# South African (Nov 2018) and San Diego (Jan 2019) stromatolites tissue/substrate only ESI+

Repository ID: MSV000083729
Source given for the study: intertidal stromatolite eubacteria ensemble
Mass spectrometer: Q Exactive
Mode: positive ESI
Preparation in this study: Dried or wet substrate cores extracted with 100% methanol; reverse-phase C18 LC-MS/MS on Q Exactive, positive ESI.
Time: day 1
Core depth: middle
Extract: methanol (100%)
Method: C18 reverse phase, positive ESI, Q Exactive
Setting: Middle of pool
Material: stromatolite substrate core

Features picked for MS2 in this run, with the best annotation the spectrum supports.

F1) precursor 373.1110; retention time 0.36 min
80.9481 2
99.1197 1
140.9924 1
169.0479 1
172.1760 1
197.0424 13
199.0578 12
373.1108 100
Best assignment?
Composition C14H22NaO10+; not identified further. This ion alone may not settle the call.
Peaks:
- 169.0479 C6H10NaO4+
- 197.0424 C7H10NaO5+ (C7H12O5 lost)
- 199.0578 C7H12NaO5+ (C7H10O5 lost)
- 373.1108 precursor

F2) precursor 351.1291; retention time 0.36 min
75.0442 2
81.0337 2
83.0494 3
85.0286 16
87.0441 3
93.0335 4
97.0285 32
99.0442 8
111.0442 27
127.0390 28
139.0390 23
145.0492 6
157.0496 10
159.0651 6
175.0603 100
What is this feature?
Composition C14H23O10+; not identified further.
Peaks:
- 85.0286 C4H5O2+
- 93.0335 C6H5O+
- 97.0285 C5H5O2+
- 99.0442 C5H7O2+
- 111.0442 C6H7O2+
- 127.0390 C6H7O3+
- 139.0390 C7H7O3+
- 145.0492 C6H9O4+
- 157.0496 C7H9O4+ (C7H14O6 lost)
- 159.0651 C7H11O4+ (C7H12O6 lost)
- 175.0603 C7H11O5+ (C7H12O5 lost)

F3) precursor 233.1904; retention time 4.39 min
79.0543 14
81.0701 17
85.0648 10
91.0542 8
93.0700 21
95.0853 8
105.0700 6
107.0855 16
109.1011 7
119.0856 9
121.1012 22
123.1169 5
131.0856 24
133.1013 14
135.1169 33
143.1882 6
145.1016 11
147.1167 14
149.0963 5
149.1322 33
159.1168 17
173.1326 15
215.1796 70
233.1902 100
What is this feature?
Composition C16H25O+; not identified further.
Peaks:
- 79.0543 C6H7+ (C10H18O lost)
- 81.0701 C6H9+ (C10H16O lost)
- 85.0648 C5H9O+ (C11H16 lost)
- 91.0542 C7H7+ (C9H18O lost)
- 93.0700 C7H9+ (C9H16O lost)
- 95.0853 C7H11+ (C9H14O lost)
- 105.0700 C8H9+ (C8H16O lost)
- 107.0855 C8H11+ (C8H14O lost)
- 109.1011 C8H13+ (C8H12O lost)
- 119.0856 C9H11+ (C7H14O lost)
- 121.1012 C9H13+ (C7H12O lost)
- 123.1169 C9H15+ (C7H10O lost)
- 131.0856 C10H11+ (C6H14O lost)
- 133.1013 C10H13+ (C6H12O lost)
- 135.1169 C10H15+ (C6H10O lost)
- 145.1016 C11H13+ (C5H12O lost)
- 147.1167 C11H15+ (C5H10O lost)
- 149.0963 C10H13O+ (C6H12 lost)
- 149.1322 C11H17+ (C5H8O lost)
- 159.1168 C12H15+ (C4H10O lost)
- 173.1326 C13H17+ (C3H8O lost)
- 215.1796 C16H23+ (H2O lost)
- 233.1902 precursor

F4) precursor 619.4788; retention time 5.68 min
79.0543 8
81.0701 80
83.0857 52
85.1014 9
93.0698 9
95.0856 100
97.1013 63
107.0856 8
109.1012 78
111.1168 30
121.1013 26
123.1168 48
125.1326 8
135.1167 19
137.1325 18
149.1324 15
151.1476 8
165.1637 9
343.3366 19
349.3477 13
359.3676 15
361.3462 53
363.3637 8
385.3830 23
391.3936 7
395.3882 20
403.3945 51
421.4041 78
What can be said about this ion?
Ion C34H67O9+, likely [M+H]+ of C34H66O9; structure open.
Peaks:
- 79.0543 C6H7+
- 81.0701 C6H9+
- 83.0857 C6H11+
- 85.1014 C6H13+
- 93.0698 C7H9+
- 95.0856 C7H11+
- 97.1013 C7H13+
- 107.0856 C8H11+
- 109.1012 C8H13+
- 111.1168 C8H15+
- 121.1013 C9H13+
- 123.1168 C9H15+
- 125.1326 C9H17+
- 135.1167 C10H15+
- 137.1325 C10H17+
- 149.1324 C11H17+
- 151.1476 C11H19+
- 165.1637 C12H21+
- 349.3477 C24H45O+
- 363.3637 C25H47O+
- 391.3936 C27H51O+
- 395.3882 C26H51O2+
- 421.4041 C28H53O2+ (C6H14O7 lost)

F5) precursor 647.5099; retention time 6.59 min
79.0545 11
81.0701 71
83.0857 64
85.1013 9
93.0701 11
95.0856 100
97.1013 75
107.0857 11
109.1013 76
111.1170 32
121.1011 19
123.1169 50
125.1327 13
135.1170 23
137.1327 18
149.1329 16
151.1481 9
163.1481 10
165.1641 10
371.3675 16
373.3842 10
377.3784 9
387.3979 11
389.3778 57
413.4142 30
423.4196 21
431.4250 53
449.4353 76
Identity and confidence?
Ion C36H71O9+, likely [M+H]+ of C36H70O9; structure open.
Peaks:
- 79.0545 C6H7+
- 81.0701 C6H9+
- 83.0857 C6H11+
- 85.1013 C6H13+
- 93.0701 C7H9+
- 95.0856 C7H11+
- 97.1013 C7H13+
- 107.0857 C8H11+
- 109.1013 C8H13+
- 111.1170 C8H15+
- 121.1011 C9H13+
- 123.1169 C9H15+
- 125.1327 C9H17+
- 135.1170 C10H15+
- 137.1327 C10H17+
- 149.1329 C11H17+
- 151.1481 C11H19+
- 163.1481 C12H19+
- 165.1641 C12H21+
- 377.3784 C26H49O+
- 423.4196 C28H55O2+
- 449.4353 C30H57O2+ (C6H14O7 lost)
Ranked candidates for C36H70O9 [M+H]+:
- CC(O)CC(O)CCCCCCCCCCCCCCCCCCCCCCCC(=O)CCOC1OC(CO)C(O)C(O)C1O (0.11)
- something else (0.89)
